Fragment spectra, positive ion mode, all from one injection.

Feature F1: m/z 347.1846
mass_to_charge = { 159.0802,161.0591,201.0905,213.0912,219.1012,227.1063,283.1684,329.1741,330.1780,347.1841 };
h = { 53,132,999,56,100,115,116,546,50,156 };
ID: Ion formula C20H27O5+; adduct and structure open. Likely class: Prenol lipids. Confidence 1.00. RT 4.0 min.
Peak formulas, by exact mass: 159.0802 = C11H11O+; 161.0591 = C10H9O2+; 201.0905 = C13H13O2+; 213.0912 = C14H13O2+; 219.1012 = C13H15O3+; 227.1063 = C15H15O2+; 283.1684 = C19H23O2+ (loss of CH2O2 + H2O); 329.1741 = C20H25O4+ (loss of H2O); 347.1841 = C20H27O5+ precursor

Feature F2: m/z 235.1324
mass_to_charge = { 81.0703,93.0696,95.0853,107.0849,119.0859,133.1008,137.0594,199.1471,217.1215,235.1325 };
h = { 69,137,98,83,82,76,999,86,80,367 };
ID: Ion formula C14H19O3+; adduct and structure open. Confidence 1.00. RT 4.1 min.
Peak formulas, by exact mass: 81.0703 = C6H9+; 93.0696 = C7H9+; 95.0853 = C7H11+; 107.0849 = C8H11+; 119.0859 = C9H11+; 133.1008 = C10H13+; 137.0594 = C8H9O2+ (loss of C6H10O); 217.1215 = C14H17O2+ (loss of H2O); 235.1325 = C14H19O3+ precursor

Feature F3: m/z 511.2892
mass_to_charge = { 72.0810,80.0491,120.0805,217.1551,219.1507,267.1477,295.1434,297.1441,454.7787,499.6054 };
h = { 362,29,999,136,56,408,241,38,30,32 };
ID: Likely formula C28H38N4O5 ([M+H]+, ion C28H39N4O5+). Likely class: Polypeptides. Confidence 0.99. RT 4.3 min.
Peak formulas, by exact mass: 72.0810 = C4H10N+; 120.0805 = C8H10N+; 217.1551 = C10H21N2O3+; 267.1477 = C17H19N2O+; 295.1434 = C18H19N2O2+
Ranked candidates for C28H38N4O5 [M+H]+: CC(C)C(NC(=O)C(NC(=O)C(Cc1ccccc1)NC(=O)C(N)Cc1ccccc1)C(C)C)C(=O)O (in silico): 0.20; Bilaid A, CC(C)C(NC(=O)C(N)Cc1ccccc1)C(=O)NC(C(=O)NC(Cc1ccccc1)C(=O)O)C(C)C: 0.04; none of these: 0.76

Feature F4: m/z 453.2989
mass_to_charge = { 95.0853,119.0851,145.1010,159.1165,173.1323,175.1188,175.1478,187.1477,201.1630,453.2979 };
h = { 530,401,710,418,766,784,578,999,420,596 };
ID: Ion formula C29H41O4+; adduct and structure open. Another ion of the same compound would help confirm this. Confidence 0.95. RT 4.5 min.
Peak formulas, by exact mass: 95.0853 = C7H11+; 119.0851 = C9H11+; 145.1010 = C11H13+; 159.1165 = C12H15+; 173.1323 = C13H17+; 175.1478 = C13H19+; 187.1477 = C14H19+; 201.1630 = C15H21+; 453.2979 = C29H41O4+ precursor

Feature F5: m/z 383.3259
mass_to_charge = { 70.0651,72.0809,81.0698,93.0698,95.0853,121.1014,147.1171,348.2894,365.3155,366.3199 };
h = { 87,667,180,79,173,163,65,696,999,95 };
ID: Likely formula C22H42N2O3 ([M+H]+, ion C22H43N2O3+). Confidence 0.96. RT 4.6 min.
Peak formulas, by exact mass: 70.0651 = C4H8N+; 72.0809 = C4H10N+; 81.0698 = C6H9+; 93.0698 = C7H9+; 95.0853 = C7H11+; 121.1014 = C9H13+; 147.1171 = C11H15+; 348.2894 = C22H38NO2+ (loss of H2O + NH3); 365.3155 = C22H41N2O2+ (loss of H2O)

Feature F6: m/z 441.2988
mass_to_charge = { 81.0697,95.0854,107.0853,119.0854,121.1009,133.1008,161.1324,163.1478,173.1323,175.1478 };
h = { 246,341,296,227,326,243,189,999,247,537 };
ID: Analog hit: a known compound | CC1(C(=O)O)CCC2(C)CCC3(C)C(=C2C1)CC(=O)C1C2(C)CCC(=O)C(C)(C)C2CCC13C | [M+H]+ | delta -28.0313 | -C2H4. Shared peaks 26, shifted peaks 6. That gives C28H40O4 ([M+H]+). The formula is firmer than the structure. RT 4.7 min.
Peak formulas, by exact mass: 81.0697 = C6H9+; 95.0854 = C7H11+; 107.0853 = C8H11+; 119.0854 = C9H11+; 121.1009 = C9H13+; 133.1008 = C10H13+; 161.1324 = C12H17+; 163.1478 = C12H19+; 173.1323 = C13H17+; 175.1478 = C13H19+

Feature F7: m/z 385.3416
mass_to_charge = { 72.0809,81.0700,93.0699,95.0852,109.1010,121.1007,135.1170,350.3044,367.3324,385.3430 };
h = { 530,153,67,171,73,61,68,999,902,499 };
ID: Likely formula C22H44N2O3 ([M+H]+, ion C22H45N2O3+). Confidence 0.96. RT 4.9 min.
Peak formulas, by exact mass: 72.0809 = C4H10N+; 81.0700 = C6H9+; 93.0699 = C7H9+; 95.0852 = C7H11+; 109.1010 = C8H13+; 121.1007 = C9H13+; 135.1170 = C10H15+; 350.3044 = C22H40NO2+ (loss of H2O + NH3); 367.3324 = C22H43N2O2+ (loss of H2O); 385.3430 = C22H45N2O3+ precursor

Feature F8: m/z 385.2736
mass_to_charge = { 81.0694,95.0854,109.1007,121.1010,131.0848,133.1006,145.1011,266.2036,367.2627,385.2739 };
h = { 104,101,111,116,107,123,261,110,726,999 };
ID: Ion formula C25H37O3+; adduct and structure open. Confidence 1.00. RT 5.0 min.
Peak formulas, by exact mass: 81.0694 = C6H9+; 95.0854 = C7H11+; 109.1007 = C8H13+; 121.1010 = C9H13+; 131.0848 = C10H11+; 133.1006 = C10H13+; 145.1011 = C11H13+; 367.2627 = C25H35O2+ (loss of H2O); 385.2739 = C25H37O3+ precursor

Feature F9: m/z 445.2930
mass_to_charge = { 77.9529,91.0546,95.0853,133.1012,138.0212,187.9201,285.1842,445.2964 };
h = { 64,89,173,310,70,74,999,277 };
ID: Ion formula C27H41O5+; adduct and structure open. Confidence 0.99. RT 5.3 min.
Peak formulas, by exact mass: 91.0546 = C7H7+; 95.0853 = C7H11+; 133.1012 = C10H13+; 285.1842 = C19H25O2+; 445.2964 = C27H41O5+ precursor

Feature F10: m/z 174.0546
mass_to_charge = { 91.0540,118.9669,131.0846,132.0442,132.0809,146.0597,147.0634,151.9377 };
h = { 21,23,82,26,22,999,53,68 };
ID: Ion formula C10H8NO2+; adduct and structure open. Confidence 1.00. RT 5.9 min.
Peak formulas, by exact mass: 146.0597 = C9H8NO+ (loss of CO)
Ranked candidates: (2-oxo-2,3-dihydro-1H-indol-3-yl)acetic acid, O=C(O)CC1C(O)=Nc2ccccc21 as [M+H-H2O]+: 0.26; N-Phenylmaleimide, O=C1C=CC(=O)N1c1ccccc1 as [M+H]+: 0.04; none of these: 0.70

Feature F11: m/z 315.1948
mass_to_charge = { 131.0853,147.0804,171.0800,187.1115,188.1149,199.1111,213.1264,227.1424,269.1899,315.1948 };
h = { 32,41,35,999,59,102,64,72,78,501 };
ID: Neutral formula C20H26O3 ([M+H]+); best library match 1,4a-dimethyl-9-oxo-7-propan-2-yl-3,4,10,10a-tetrahydro-2H-phenanthrene-1-carboxylic acid, SMILES CC(C)c1ccc2c(c1)C(=O)CC1C(C)(C(=O)O)CCCC21C. Compound class: Prenol lipids. RT 6.1 min.
Peak formulas, by exact mass: 131.0853 = C10H11+; 147.0804 = C10H11O+; 171.0800 = C12H11O+; 187.1115 = C13H15O+; 199.1111 = C14H15O+; 213.1264 = C15H17O+; 227.1424 = C16H19O+ (loss of C4H8O2); 269.1899 = C19H25O+ (loss of CH2O2); 315.1948 = C20H27O3+ precursor

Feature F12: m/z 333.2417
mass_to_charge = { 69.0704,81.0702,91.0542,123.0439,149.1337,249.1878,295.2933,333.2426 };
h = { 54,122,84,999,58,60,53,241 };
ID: Ion formula C21H33O3+; adduct and structure open. Confidence 0.99. RT 6.3 min.
Peak formulas, by exact mass: 69.0704 = C5H9+; 81.0702 = C6H9+; 91.0542 = C7H7+; 123.0439 = C7H7O2+; 333.2426 = C21H33O3+ precursor

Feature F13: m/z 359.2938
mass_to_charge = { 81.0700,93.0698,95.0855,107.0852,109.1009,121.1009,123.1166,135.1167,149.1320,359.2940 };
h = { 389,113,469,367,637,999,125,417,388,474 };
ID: Ion formula C24H39O2+; adduct and structure open. Likely class: Steroids and steroid derivatives. Confidence 1.00. RT 6.6 min.
Peak formulas, by exact mass: 81.0700 = C6H9+; 93.0698 = C7H9+; 95.0855 = C7H11+; 107.0852 = C8H11+; 109.1009 = C8H13+; 121.1009 = C9H13+; 123.1166 = C9H15+; 135.1167 = C10H15+; 149.1320 = C11H17+; 359.2940 = C24H39O2+ precursor

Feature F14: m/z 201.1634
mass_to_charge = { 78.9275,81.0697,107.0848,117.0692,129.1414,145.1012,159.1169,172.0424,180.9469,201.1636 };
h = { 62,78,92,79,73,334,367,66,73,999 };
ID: Ion formula C15H21+; adduct and structure open. Confidence 0.99. RT 6.7 min.
Peak formulas, by exact mass: 81.0697 = C6H9+; 107.0848 = C8H11+ (loss of C7H10); 117.0692 = C9H9+ (loss of C6H12); 145.1012 = C11H13+ (loss of C4H8); 159.1169 = C12H15+ (loss of C3H6); 201.1636 = C15H21+ precursor

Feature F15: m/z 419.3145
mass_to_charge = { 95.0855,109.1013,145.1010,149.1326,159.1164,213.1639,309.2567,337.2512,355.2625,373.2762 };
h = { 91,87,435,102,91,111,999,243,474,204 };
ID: Level 3: related to the [M+H]+ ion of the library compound, CC(C)C(C)OC(=O)CCC(C)C1CCC2C3CCC4CC(O)CCC4(C)C3CC(=O)C12C, with -C3H6 (-42.0470 Da). 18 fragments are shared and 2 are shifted. Formula C26H42O4, [M+H]+. Treat the relationship as a lead only. RT 6.8 min.
Peak formulas, by exact mass: 95.0855 = C7H11+; 109.1013 = C8H13+; 145.1010 = C11H13+; 149.1326 = C11H17+; 159.1164 = C12H15+; 213.1639 = C16H21+; 309.2567 = C23H33+

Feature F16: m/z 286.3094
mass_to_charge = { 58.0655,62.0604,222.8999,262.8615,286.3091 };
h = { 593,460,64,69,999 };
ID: Ion formula C18H40NO+; adduct and structure open. Confidence 0.99. RT 6.9 min.
Peak formulas, by exact mass: 58.0655 = C3H8N+; 62.0604 = C2H8NO+; 286.3091 = C18H40NO+ precursor

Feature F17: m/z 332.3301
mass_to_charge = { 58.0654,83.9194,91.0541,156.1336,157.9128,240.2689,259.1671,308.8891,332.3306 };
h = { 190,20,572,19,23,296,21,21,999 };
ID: Ion formula C23H42N+; adduct and structure open. Likely class: Benzene and substituted derivatives. Confidence 1.00. RT 7.0 min.
Peak formulas, by exact mass: 58.0654 = C3H8N+; 91.0541 = C7H7+; 240.2689 = C16H34N+ (loss of C7H8); 332.3306 = C23H42N+ precursor

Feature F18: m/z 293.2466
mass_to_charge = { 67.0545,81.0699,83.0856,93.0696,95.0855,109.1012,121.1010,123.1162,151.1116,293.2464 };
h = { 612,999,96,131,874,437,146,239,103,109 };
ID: Ion formula C19H33O2+; adduct and structure open. Likely class: Fatty Acyls. Confidence 1.00. RT 7.4 min.
Peak formulas, by exact mass: 67.0545 = C5H7+; 81.0699 = C6H9+; 83.0856 = C6H11+; 93.0696 = C7H9+; 95.0855 = C7H11+; 109.1012 = C8H13+; 121.1010 = C9H13+; 123.1162 = C9H15+; 151.1116 = C10H15O+; 293.2464 = C19H33O2+ precursor

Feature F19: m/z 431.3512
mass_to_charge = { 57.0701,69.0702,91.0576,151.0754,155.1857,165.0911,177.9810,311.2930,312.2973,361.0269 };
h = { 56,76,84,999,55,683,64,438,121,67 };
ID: Ion formula C28H47O3+; adduct and structure open. Confidence 0.92. RT 7.5 min.
Peak formulas, by exact mass: 57.0701 = C4H9+; 69.0702 = C5H9+; 151.0754 = C9H11O2+; 165.0911 = C10H13O2+; 311.2930 = C20H39O2+
Ranked candidates for C28H46O3 [M+H]+: Cc1c(O)cc2c(c1C)OC(C)(CCCC(C)CCCC(C)CCCC(C)C)CC2=O: 0.07; CC(=CCC1=C(O)C(C)=C(C)C(=O)C1=O)CCCC(C)CCCC(C)CCCC(C)C: 0.05; Cc1c(O)cc2c(c1C)OC(C)(CCCC(C)CCCC(C)CCC1OC1(C)C)CC2 (in silico): 0.03; Cc1c(O)cc2c(c1C)OC(C)(CCCC(C)CCCC(C)CCCC(C)C=O)CC2 (in silico): 0.03; none of these: 0.82

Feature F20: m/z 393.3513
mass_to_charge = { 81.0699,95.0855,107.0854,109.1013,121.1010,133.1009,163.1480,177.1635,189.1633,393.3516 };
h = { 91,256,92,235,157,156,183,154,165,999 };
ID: Ion formula C29H45+; adduct and structure open. Confidence 1.00. RT 8.0 min.
Peak formulas, by exact mass: 81.0699 = C6H9+; 95.0855 = C7H11+; 107.0854 = C8H11+; 109.1013 = C8H13+; 121.1010 = C9H13+; 133.1009 = C10H13+; 163.1480 = C12H19+; 177.1635 = C13H21+; 189.1633 = C14H21+; 393.3516 = C29H45+ precursor

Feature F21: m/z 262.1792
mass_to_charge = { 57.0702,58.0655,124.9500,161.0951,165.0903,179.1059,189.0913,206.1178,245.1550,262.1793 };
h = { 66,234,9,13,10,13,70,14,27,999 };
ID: Ion formula C16H24NO2+; adduct and structure open. Confidence 1.00. RT 11.8 min.
Peak formulas, by exact mass: 57.0702 = C4H9+; 58.0655 = C3H8N+; 161.0951 = C11H13O+; 165.0903 = C10H13O2+ (loss of C6H11N); 179.1059 = C11H15O2+ (loss of C5H9N); 189.0913 = C12H13O2+ (loss of C4H11N); 206.1178 = C12H16NO2+ (loss of C4H8); 262.1793 = C16H24NO2+ precursor

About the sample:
Organism or sample type: Mus musculus
MS platform: Q Exactive
Time: pre sleep deprivation
Extract: methanol-water (1:1)
Material: stool
Strain: C57BL/6N
Method: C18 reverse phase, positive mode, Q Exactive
Sleep: sleep deprivation
Treatment: MV
Latitude and longitude as deposited: 42.06 N, 87.67 W
Data set: ONR Primary - Stool
